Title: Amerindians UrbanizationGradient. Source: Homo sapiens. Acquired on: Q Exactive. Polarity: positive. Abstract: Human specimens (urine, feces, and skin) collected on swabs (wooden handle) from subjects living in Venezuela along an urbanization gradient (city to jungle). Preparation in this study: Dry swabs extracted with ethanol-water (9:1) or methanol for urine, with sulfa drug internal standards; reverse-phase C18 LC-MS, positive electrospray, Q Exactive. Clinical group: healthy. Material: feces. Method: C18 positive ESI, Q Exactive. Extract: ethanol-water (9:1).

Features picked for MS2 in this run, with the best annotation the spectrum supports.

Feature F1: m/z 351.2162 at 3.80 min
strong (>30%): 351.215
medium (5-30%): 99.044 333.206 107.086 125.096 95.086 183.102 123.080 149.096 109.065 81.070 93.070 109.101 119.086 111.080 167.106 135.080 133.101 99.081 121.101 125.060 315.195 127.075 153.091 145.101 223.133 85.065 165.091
Ion formula C20H31O5+; adduct and structure open.
Annotated peaks: 81.070 C6H9+; 85.065 C5H9O+; 93.070 C7H9+; 95.086 C7H11+; 99.044 C5H7O2+; 99.081 C6H11O+; 107.086 C8H11+; 109.065 C7H9O+; 109.101 C8H13+; 111.080 C7H11O+; 119.086 C9H11+; 125.060 C7H9O2+; 127.075 C7H11O2+; 145.101 C11H13+; 153.091 C9H13O2+; 165.091 C10H13O2+; 167.106 C10H15O2+; 183.102 C10H15O3+; 223.133 C13H19O3+; 315.195 C20H27O3+ loss of 2 H2O; 333.206 C20H29O4+ loss of H2O; 351.215 C20H31O5+ (precursor)

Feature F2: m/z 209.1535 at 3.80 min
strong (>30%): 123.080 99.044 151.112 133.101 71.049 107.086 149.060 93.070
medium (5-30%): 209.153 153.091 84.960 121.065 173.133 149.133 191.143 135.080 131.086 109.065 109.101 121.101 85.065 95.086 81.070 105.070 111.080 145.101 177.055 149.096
Ion formula C13H21O2+; adduct and structure open.
Annotated peaks: 71.049 C4H7O+; 81.070 C6H9+; 85.065 C5H9O+; 93.070 C7H9+; 95.086 C7H11+; 99.044 C5H7O2+; 105.070 C8H9+; 107.086 C8H11+; 109.065 C7H9O+; 109.101 C8H13+; 111.080 C7H11O+ loss of C6H10O; 121.065 C8H9O+ loss of C5H12O; 131.086 C10H11+ loss of C3H10O2; 145.101 C11H13+ loss of C2H8O2; 149.133 C11H17+ loss of C2H4O2; 151.112 C10H15O+ loss of C3H6O; 153.091 C9H13O2+ loss of C4H8; 173.133 C13H17+ loss of 2 H2O; 191.143 C13H19O+ loss of H2O; 209.153 C13H21O2+ (precursor)

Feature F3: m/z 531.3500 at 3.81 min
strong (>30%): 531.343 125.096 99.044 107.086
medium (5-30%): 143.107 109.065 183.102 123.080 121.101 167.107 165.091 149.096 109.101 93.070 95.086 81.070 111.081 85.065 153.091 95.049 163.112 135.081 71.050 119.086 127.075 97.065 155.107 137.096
Not annotated.

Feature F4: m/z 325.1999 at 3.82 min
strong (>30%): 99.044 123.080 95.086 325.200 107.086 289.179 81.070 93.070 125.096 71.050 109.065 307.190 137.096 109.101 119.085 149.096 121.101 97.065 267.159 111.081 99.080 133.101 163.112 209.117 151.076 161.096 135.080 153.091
Ion formula C18H29O5+; adduct and structure open.
Annotated peaks: 71.050 C4H7O+; 81.070 C6H9+; 93.070 C7H9+; 95.086 C7H11+; 97.065 C6H9O+; 99.044 C5H7O2+; 99.080 C6H11O+; 107.086 C8H11+; 109.065 C7H9O+; 109.101 C8H13+; 111.081 C7H11O+; 119.085 C9H11+; 137.096 C9H13O+; 151.076 C9H11O2+; 153.091 C9H13O2+; 161.096 C11H13O+; 163.112 C11H15O+; 209.117 C12H17O3+; 267.159 C15H23O4+ loss of C3H6O; 289.179 C18H25O3+ loss of 2 H2O; 307.190 C18H27O4+ loss of H2O; 325.200 C18H29O5+ (precursor)

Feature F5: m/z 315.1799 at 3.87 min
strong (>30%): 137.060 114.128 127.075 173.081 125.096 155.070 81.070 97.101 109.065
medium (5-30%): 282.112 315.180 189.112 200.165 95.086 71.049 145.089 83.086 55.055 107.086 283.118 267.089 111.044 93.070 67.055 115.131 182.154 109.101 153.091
Ion formula C16H27O6+; adduct and structure open.
Annotated peaks: 55.055 C4H7+; 67.055 C5H7+; 71.049 C4H7O+; 81.070 C6H9+; 83.086 C6H11+; 93.070 C7H9+; 95.086 C7H11+; 97.101 C7H13+; 107.086 C8H11+; 109.065 C7H9O+; 109.101 C8H13+; 111.044 C6H7O2+; 127.075 C7H11O2+; 137.060 C8H9O2+; 153.091 C9H13O2+; 155.070 C8H11O3+; 173.081 C8H13O4+; 189.112 C9H17O4+; 315.180 C16H27O6+ (precursor)

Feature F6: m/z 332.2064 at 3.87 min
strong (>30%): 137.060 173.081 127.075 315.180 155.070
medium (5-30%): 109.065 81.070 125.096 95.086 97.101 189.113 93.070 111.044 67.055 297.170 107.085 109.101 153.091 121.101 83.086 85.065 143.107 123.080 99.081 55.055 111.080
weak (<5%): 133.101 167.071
Ion C16H30NO6+, likely [M+NH4]+ of C16H26O6; structure open.
Annotated peaks: 55.055 C4H7+; 67.055 C5H7+; 81.070 C6H9+; 83.086 C6H11+; 85.065 C5H9O+; 93.070 C7H9+; 95.086 C7H11+; 97.101 C7H13+; 99.081 C6H11O+; 107.085 C8H11+; 109.065 C7H9O+; 109.101 C8H13+; 111.044 C6H7O2+; 111.080 C7H11O+; 127.075 C7H11O2+; 137.060 C8H9O2+; 143.107 C8H15O2+; 153.091 C9H13O2+; 155.070 C8H11O3+; 167.071 C9H11O3+; 173.081 C8H13O4+; 189.113 C9H17O4+; 297.170 C16H25O5+ loss of H2O + NH3; 315.180 C16H27O6+ loss of NH3

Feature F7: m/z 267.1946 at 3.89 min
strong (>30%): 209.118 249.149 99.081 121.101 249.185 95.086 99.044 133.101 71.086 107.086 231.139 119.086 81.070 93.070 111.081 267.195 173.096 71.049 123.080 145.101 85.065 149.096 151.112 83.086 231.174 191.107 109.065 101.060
Ion formula C16H27O3+; adduct and structure open.
Annotated peaks: 71.049 C4H7O+; 71.086 C5H11+; 81.070 C6H9+; 83.086 C6H11+; 85.065 C5H9O+; 93.070 C7H9+; 95.086 C7H11+; 99.044 C5H7O2+; 99.081 C6H11O+; 101.060 C5H9O2+; 107.086 C8H11+; 109.065 C7H9O+; 111.081 C7H11O+; 119.086 C9H11+; 145.101 C11H13+; 151.112 C10H15O+; 209.118 C12H17O3+ loss of C4H10; 231.174 C16H23O+ loss of 2 H2O; 249.185 C16H25O2+ loss of H2O; 267.195 C16H27O3+ (precursor)

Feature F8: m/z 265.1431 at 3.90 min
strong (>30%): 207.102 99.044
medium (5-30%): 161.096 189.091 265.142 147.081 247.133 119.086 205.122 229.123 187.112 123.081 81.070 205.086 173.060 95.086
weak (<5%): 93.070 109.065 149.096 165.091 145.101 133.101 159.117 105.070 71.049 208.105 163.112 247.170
Ion formula C15H21O4+; adduct and structure open.
Annotated peaks: 71.049 C4H7O+; 81.070 C6H9+; 93.070 C7H9+; 95.086 C7H11+; 99.044 C5H7O2+; 105.070 C8H9+; 109.065 C7H9O+; 119.086 C9H11+; 145.101 C11H13+; 147.081 C10H11O+; 159.117 C12H15+; 161.096 C11H13O+; 165.091 C10H13O2+; 187.112 C13H15O+ loss of C2H6O3; 189.091 C12H13O2+ loss of C3H8O2; 205.086 C12H13O3+ loss of C3H8O; 205.122 C13H17O2+ loss of C2H4O2; 207.102 C12H15O3+ loss of C3H6O; 229.123 C15H17O2+ loss of 2 H2O; 247.133 C15H19O3+ loss of H2O; 265.142 C15H21O4+ (precursor)
Candidates, with the chance of each: CC(=O)CCC1=C(C)CC2OC(=O)C(C)C2CC1=O as [M+H]+ 6%; 4,4-bis(2-oxopropyl)nonane-2,5,8-trione, CC(=O)CCC(=O)C(CC(C)=O)(CC(C)=O)CC(C)=O as [M+H-H2O]+ 6%; none of these 88%
